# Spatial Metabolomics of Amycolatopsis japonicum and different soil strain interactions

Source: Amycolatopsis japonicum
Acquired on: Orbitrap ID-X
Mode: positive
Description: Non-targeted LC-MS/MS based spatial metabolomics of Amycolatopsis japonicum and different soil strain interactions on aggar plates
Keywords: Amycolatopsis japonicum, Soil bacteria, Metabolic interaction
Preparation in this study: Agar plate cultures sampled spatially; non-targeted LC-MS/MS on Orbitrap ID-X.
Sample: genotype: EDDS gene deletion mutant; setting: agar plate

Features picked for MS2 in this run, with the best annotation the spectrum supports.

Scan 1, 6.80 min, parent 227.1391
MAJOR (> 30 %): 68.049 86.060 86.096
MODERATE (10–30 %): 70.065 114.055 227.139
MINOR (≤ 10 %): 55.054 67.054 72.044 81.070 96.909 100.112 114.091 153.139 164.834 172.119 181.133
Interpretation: Tentative: cyclo(L-Leu-L-4-Hyp) (C11H18N2O3, [M+H]+), CC(C)CC1NC(=O)C2CC(O)CN2C1=O, or a close isomer.
Annotated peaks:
- m/z 67.054 C5H7+
- m/z 68.049 C4H6N+
- m/z 70.065 C4H8N+
- m/z 72.044 C3H6NO+
- m/z 81.070 C6H9+
- m/z 86.060 C4H8NO+
- m/z 86.096 C5H12N+
- m/z 114.055 C5H8NO2+
- m/z 114.091 C6H12NO+
- m/z 153.139 C9H17N2+ (C2H2O3 lost)
- m/z 181.133 C10H17N2O+ (CH2O2 lost)
- m/z 227.139 precursor

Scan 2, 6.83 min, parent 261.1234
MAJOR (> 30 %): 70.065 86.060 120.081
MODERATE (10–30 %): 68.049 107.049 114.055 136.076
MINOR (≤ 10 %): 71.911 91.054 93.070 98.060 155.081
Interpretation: Ion C14H17N2O3+, likely [M+H]+ of C14H16N2O3; structure open. Likely class: Carboxylic acids and derivatives.
Annotated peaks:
- m/z 68.049 C4H6N+
- m/z 70.065 C4H8N+
- m/z 86.060 C4H8NO+
- m/z 91.054 C7H7+
- m/z 93.070 C7H9+
- m/z 98.060 C5H8NO+
- m/z 107.049 C7H7O+
- m/z 114.055 C5H8NO2+
- m/z 120.081 C8H10N+
- m/z 136.076 C8H10NO+
- m/z 155.081 C7H11N2O2+
Chance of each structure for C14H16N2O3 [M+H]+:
- 30% cyclo(Phe-4-Hyp), O=C1C(Cc2ccccc2)N=C(O)C2CC(O)CN12
- 27% cyclo(tyrosyl-prolyl), O=C1NC(Cc2ccc(O)cc2)C(=O)N2CCCC12
- 9% cyclo(-L-Phe-D-6-Hyp), O=C1C(Cc2ccccc2)N=C(O)C2(O)CCCN12
- 3% O=C1NC(Cc2ccccc2)C(=O)N2CCC(O)C12
- 31% none of these

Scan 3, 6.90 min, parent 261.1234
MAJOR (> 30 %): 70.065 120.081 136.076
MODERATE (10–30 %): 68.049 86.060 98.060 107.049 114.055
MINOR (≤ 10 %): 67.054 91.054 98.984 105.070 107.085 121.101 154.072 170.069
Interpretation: Composition C14H17N2O3+; not identified further. Likely class: Carboxylic acids and derivatives.
Annotated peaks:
- m/z 67.054 C5H7+
- m/z 68.049 C4H6N+
- m/z 70.065 C4H8N+
- m/z 86.060 C4H8NO+
- m/z 91.054 C7H7+
- m/z 98.060 C5H8NO+
- m/z 105.070 C8H9+
- m/z 107.049 C7H7O+
- m/z 107.085 C8H11+
- m/z 114.055 C5H8NO2+
- m/z 120.081 C8H10N+
- m/z 121.101 C9H13+
- m/z 136.076 C8H10NO+

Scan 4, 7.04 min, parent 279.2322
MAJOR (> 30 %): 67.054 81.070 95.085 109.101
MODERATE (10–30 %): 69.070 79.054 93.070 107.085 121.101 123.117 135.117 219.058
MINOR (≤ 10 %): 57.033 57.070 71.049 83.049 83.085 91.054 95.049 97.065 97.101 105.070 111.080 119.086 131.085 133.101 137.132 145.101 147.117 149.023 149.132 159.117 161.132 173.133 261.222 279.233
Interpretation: Composition C18H31O2+; not identified further. Likely class: Fatty Acyls.
Annotated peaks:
- m/z 57.070 C4H9+
- m/z 67.054 C5H7+
- m/z 69.070 C5H9+
- m/z 71.049 C4H7O+
- m/z 79.054 C6H7+
- m/z 81.070 C6H9+
- m/z 83.085 C6H11+
- m/z 91.054 C7H7+
- m/z 93.070 C7H9+
- m/z 95.085 C7H11+
- m/z 97.065 C6H9O+
- m/z 97.101 C7H13+
- m/z 105.070 C8H9+
- m/z 107.085 C8H11+
- m/z 109.101 C8H13+
- m/z 119.086 C9H11+
- m/z 121.101 C9H13+
- m/z 123.117 C9H15+
- m/z 131.085 C10H11+
- m/z 133.101 C10H13+
- m/z 135.117 C10H15+
- m/z 137.132 C10H17+
- m/z 145.101 C11H13+
- m/z 147.117 C11H15+
- m/z 149.132 C11H17+
- m/z 161.132 C12H17+
- m/z 261.222 C18H29O+ (H2O lost)
- m/z 279.233 precursor

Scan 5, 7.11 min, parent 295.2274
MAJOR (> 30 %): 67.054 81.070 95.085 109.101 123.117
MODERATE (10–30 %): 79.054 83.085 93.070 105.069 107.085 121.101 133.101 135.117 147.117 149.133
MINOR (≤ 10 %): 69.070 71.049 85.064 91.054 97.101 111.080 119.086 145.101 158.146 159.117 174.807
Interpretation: Composition C18H31O3+; not identified further.
Annotated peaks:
- m/z 67.054 C5H7+
- m/z 69.070 C5H9+
- m/z 71.049 C4H7O+
- m/z 79.054 C6H7+
- m/z 81.070 C6H9+
- m/z 83.085 C6H11+
- m/z 85.064 C5H9O+
- m/z 91.054 C7H7+
- m/z 93.070 C7H9+
- m/z 95.085 C7H11+
- m/z 97.101 C7H13+
- m/z 105.069 C8H9+
- m/z 107.085 C8H11+
- m/z 109.101 C8H13+
- m/z 111.080 C7H11O+
- m/z 119.086 C9H11+
- m/z 121.101 C9H13+
- m/z 123.117 C9H15+
- m/z 133.101 C10H13+
- m/z 135.117 C10H15+
- m/z 145.101 C11H13+
- m/z 147.117 C11H15+
- m/z 149.133 C11H17+
- m/z 159.117 C12H15+

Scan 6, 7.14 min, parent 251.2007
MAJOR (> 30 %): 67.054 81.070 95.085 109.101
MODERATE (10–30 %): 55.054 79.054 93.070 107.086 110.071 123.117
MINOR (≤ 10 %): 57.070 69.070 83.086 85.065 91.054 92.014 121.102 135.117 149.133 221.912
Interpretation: Composition C16H27O2+; not identified further. Likely class: Fatty Acyls.
Annotated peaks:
- m/z 55.054 C4H7+
- m/z 57.070 C4H9+
- m/z 67.054 C5H7+
- m/z 69.070 C5H9+
- m/z 79.054 C6H7+
- m/z 81.070 C6H9+
- m/z 83.086 C6H11+
- m/z 85.065 C5H9O+
- m/z 91.054 C7H7+
- m/z 93.070 C7H9+
- m/z 95.085 C7H11+
- m/z 107.086 C8H11+
- m/z 109.101 C8H13+
- m/z 121.102 C9H13+
- m/z 123.117 C9H15+
- m/z 135.117 C10H15+

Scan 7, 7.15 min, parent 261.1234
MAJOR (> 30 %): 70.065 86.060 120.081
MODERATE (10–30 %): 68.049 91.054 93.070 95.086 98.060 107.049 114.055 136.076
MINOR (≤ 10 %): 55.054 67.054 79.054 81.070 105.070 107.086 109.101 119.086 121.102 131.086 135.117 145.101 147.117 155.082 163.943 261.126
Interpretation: Ion C14H17N2O3+, likely [M+H]+ of C14H16N2O3; structure open.
Annotated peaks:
- m/z 67.054 C5H7+
- m/z 68.049 C4H6N+
- m/z 70.065 C4H8N+
- m/z 79.054 C6H7+
- m/z 81.070 C6H9+
- m/z 86.060 C4H8NO+
- m/z 91.054 C7H7+
- m/z 93.070 C7H9+
- m/z 95.086 C7H11+
- m/z 98.060 C5H8NO+
- m/z 107.049 C7H7O+
- m/z 107.086 C8H11+
- m/z 109.101 C8H13+
- m/z 114.055 C5H8NO2+
- m/z 120.081 C8H10N+
- m/z 121.102 C9H13+
- m/z 131.086 C10H11+
- m/z 136.076 C8H10NO+
- m/z 145.101 C11H13+
- m/z 147.117 C11H15+
- m/z 155.082 C7H11N2O2+
Chance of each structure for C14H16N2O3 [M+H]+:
- 30% cyclo(Phe-4-Hyp), O=C1C(Cc2ccccc2)N=C(O)C2CC(O)CN12
- 27% cyclo(tyrosyl-prolyl), O=C1NC(Cc2ccc(O)cc2)C(=O)N2CCCC12
- 9% cyclo(-L-Phe-D-6-Hyp), O=C1C(Cc2ccccc2)N=C(O)C2(O)CCCN12
- 3% O=C1NC(Cc2ccccc2)C(=O)N2CCC(O)C12
- 31% none of these

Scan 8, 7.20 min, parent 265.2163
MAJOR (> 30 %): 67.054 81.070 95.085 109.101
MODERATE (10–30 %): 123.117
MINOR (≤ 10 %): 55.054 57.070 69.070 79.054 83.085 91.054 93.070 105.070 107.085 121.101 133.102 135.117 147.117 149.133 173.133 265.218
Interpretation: Composition C17H29O2+; not identified further. Likely class: Fatty Acyls.
Annotated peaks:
- m/z 55.054 C4H7+
- m/z 67.054 C5H7+
- m/z 69.070 C5H9+
- m/z 79.054 C6H7+
- m/z 81.070 C6H9+
- m/z 93.070 C7H9+
- m/z 95.085 C7H11+
- m/z 107.085 C8H11+
- m/z 109.101 C8H13+
- m/z 121.101 C9H13+
- m/z 123.117 C9H15+
- m/z 265.218 precursor

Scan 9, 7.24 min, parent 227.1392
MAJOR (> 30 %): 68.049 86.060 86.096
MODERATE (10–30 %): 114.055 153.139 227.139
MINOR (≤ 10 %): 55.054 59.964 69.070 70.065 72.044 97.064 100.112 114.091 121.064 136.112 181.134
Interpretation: [M+H]+ of C11H18N2O3. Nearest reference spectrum cyclo(L-Leu-L-4-Hyp), CC(C)CC1NC(=O)C2CC(O)CN2C1=O; the fit is partial, so an isomer is as likely. Belongs to Carboxylic acids and derivatives.
Annotated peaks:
- m/z 68.049 C4H6N+
- m/z 86.060 C4H8NO+
- m/z 86.096 C5H12N+
- m/z 114.055 C5H8NO2+
- m/z 114.091 C6H12NO+
- m/z 136.112 C9H14N+ (C2H5NO3 lost)
- m/z 153.139 C9H17N2+ (C2H2O3 lost)
- m/z 227.139 precursor

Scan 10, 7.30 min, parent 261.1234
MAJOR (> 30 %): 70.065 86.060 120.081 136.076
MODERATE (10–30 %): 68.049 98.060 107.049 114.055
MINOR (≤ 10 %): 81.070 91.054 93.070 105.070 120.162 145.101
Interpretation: Composition C14H17N2O3+; not identified further. Likely class: Carboxylic acids and derivatives.
Annotated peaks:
- m/z 68.049 C4H6N+
- m/z 70.065 C4H8N+
- m/z 81.070 C6H9+
- m/z 86.060 C4H8NO+
- m/z 91.054 C7H7+
- m/z 93.070 C7H9+
- m/z 98.060 C5H8NO+
- m/z 105.070 C8H9+
- m/z 107.049 C7H7O+
- m/z 114.055 C5H8NO2+
- m/z 120.081 C8H10N+
- m/z 136.076 C8H10NO+
- m/z 145.101 C11H13+

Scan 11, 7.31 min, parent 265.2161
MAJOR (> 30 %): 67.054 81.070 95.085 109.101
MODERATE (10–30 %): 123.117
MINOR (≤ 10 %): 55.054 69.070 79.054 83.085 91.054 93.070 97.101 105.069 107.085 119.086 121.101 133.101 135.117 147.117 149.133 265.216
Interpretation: Composition C17H29O2+; not identified further. Likely class: Fatty Acyls.
Annotated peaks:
- m/z 55.054 C4H7+
- m/z 67.054 C5H7+
- m/z 69.070 C5H9+
- m/z 79.054 C6H7+
- m/z 81.070 C6H9+
- m/z 93.070 C7H9+
- m/z 95.085 C7H11+
- m/z 107.085 C8H11+
- m/z 109.101 C8H13+
- m/z 121.101 C9H13+
- m/z 123.117 C9H15+
- m/z 265.216 precursor

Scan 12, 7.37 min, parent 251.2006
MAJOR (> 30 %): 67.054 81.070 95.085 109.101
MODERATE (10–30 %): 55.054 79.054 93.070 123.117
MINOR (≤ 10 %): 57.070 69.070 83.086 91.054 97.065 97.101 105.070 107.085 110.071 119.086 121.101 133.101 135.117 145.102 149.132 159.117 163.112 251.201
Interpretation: Composition C16H27O2+; not identified further. Likely class: Fatty Acyls.
Annotated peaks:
- m/z 55.054 C4H7+
- m/z 67.054 C5H7+
- m/z 69.070 C5H9+
- m/z 79.054 C6H7+
- m/z 81.070 C6H9+
- m/z 93.070 C7H9+
- m/z 95.085 C7H11+
- m/z 107.085 C8H11+
- m/z 109.101 C8H13+
- m/z 121.101 C9H13+
- m/z 123.117 C9H15+
- m/z 133.101 C10H13+
- m/z 135.117 C10H15+
- m/z 251.201 precursor

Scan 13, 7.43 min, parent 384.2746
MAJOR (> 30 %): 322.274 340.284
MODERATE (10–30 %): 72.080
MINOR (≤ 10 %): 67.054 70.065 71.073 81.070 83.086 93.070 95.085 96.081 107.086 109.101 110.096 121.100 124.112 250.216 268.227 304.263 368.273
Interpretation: Composition C21H38NO5+; not identified further.
Annotated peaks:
- m/z 70.065 C4H8N+
- m/z 72.080 C4H10N+
- m/z 81.070 C6H9+
- m/z 95.085 C7H11+
- m/z 96.081 C6H10N+
- m/z 109.101 C8H13+
- m/z 250.216 C16H28NO+
- m/z 322.274 C20H36NO2+ (CH2O3 lost)
- m/z 340.284 C20H38NO3+ (CO2 lost)

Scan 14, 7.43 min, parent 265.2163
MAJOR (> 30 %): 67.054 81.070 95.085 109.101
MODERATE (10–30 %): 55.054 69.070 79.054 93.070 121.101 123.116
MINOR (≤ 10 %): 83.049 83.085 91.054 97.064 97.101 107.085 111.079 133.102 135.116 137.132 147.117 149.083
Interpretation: Composition C17H29O2+; not identified further. Likely class: Fatty Acyls.
Annotated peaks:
- m/z 55.054 C4H7+
- m/z 67.054 C5H7+
- m/z 69.070 C5H9+
- m/z 79.054 C6H7+
- m/z 81.070 C6H9+
- m/z 83.085 C6H11+
- m/z 91.054 C7H7+
- m/z 93.070 C7H9+
- m/z 95.085 C7H11+
- m/z 97.064 C6H9O+
- m/z 97.101 C7H13+
- m/z 107.085 C8H11+
- m/z 109.101 C8H13+
- m/z 111.079 C7H11O+
- m/z 121.101 C9H13+
- m/z 123.116 C9H15+
- m/z 133.102 C10H13+
- m/z 135.116 C10H15+
- m/z 147.117 C11H15+

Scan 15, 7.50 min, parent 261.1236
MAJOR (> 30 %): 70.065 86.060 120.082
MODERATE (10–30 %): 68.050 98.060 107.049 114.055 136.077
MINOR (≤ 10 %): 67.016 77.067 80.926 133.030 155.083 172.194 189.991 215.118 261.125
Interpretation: Ion C14H17N2O3+, likely [M+H]+ of C14H16N2O3; structure open. Likely class: Carboxylic acids and derivatives.
Annotated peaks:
- m/z 68.050 C4H6N+
- m/z 70.065 C4H8N+
- m/z 86.060 C4H8NO+
- m/z 98.060 C5H8NO+
- m/z 107.049 C7H7O+
- m/z 114.055 C5H8NO2+
- m/z 120.082 C8H10N+
- m/z 215.118 C13H15N2O+ (CH2O2 lost)
- m/z 261.125 precursor
Chance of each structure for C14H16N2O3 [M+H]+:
- 30% cyclo(Phe-4-Hyp), O=C1C(Cc2ccccc2)N=C(O)C2CC(O)CN12
- 27% cyclo(tyrosyl-prolyl), O=C1NC(Cc2ccc(O)cc2)C(=O)N2CCCC12
- 9% cyclo(-L-Phe-D-6-Hyp), O=C1C(Cc2ccccc2)N=C(O)C2(O)CCCN12
- 3% O=C1NC(Cc2ccccc2)C(=O)N2CCC(O)C12
- 31% none of these

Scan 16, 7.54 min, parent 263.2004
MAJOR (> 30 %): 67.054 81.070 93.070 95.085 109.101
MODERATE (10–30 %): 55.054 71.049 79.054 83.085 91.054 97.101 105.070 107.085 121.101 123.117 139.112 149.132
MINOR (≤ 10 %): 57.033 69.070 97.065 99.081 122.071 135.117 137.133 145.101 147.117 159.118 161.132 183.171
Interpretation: Composition C17H27O2+; not identified further.
Annotated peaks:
- m/z 55.054 C4H7+
- m/z 57.033 C3H5O+
- m/z 67.054 C5H7+
- m/z 69.070 C5H9+
- m/z 71.049 C4H7O+
- m/z 79.054 C6H7+
- m/z 81.070 C6H9+
- m/z 83.085 C6H11+
- m/z 91.054 C7H7+
- m/z 93.070 C7H9+
- m/z 95.085 C7H11+
- m/z 97.065 C6H9O+
- m/z 97.101 C7H13+
- m/z 99.081 C6H11O+
- m/z 105.070 C8H9+
- m/z 107.085 C8H11+
- m/z 109.101 C8H13+
- m/z 121.101 C9H13+
- m/z 123.117 C9H15+
- m/z 135.117 C10H15+
- m/z 137.133 C10H17+
- m/z 139.112 C9H15O+
- m/z 145.101 C11H13+
- m/z 147.117 C11H15+
- m/z 149.132 C11H17+
- m/z 161.132 C12H17+

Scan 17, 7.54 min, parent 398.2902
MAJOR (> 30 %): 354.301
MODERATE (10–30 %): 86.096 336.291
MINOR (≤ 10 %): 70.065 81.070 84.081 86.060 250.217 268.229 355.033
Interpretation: Composition C22H40NO5+; not identified further.
Annotated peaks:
- m/z 81.070 C6H9+
- m/z 84.081 C5H10N+
- m/z 86.060 C4H8NO+
- m/z 86.096 C5H12N+
- m/z 250.217 C16H28NO+
- m/z 336.291 C21H38NO2+ (CH2O3 lost)
- m/z 354.301 C21H40NO3+ (CO2 lost)

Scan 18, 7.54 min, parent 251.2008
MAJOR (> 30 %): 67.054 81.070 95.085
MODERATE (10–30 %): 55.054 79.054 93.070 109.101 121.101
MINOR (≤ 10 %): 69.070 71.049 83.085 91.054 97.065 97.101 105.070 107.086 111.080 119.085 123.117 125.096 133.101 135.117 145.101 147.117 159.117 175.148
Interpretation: Composition C16H27O2+; not identified further.
Annotated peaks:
- m/z 55.054 C4H7+
- m/z 67.054 C5H7+
- m/z 69.070 C5H9+
- m/z 79.054 C6H7+
- m/z 81.070 C6H9+
- m/z 83.085 C6H11+
- m/z 91.054 C7H7+
- m/z 93.070 C7H9+
- m/z 95.085 C7H11+
- m/z 97.101 C7H13+
- m/z 105.070 C8H9+
- m/z 107.086 C8H11+
- m/z 109.101 C8H13+
- m/z 121.101 C9H13+
- m/z 123.117 C9H15+
- m/z 133.101 C10H13+
- m/z 135.117 C10H15+
